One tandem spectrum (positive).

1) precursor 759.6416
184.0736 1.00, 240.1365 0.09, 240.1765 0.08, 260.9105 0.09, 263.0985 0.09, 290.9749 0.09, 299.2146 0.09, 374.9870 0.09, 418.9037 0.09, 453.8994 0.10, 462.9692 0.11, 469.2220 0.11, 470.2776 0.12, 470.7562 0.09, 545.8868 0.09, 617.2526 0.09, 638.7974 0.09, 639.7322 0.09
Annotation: SM 38:1;O2, C43H87N2O6P, [M+H]+; sphingomyelin by its class-specific fragments. RT 6.6 min.

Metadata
MS platform: maXis
Method: RPLC positive mode, maXis impact HD
Run type: blank
Study: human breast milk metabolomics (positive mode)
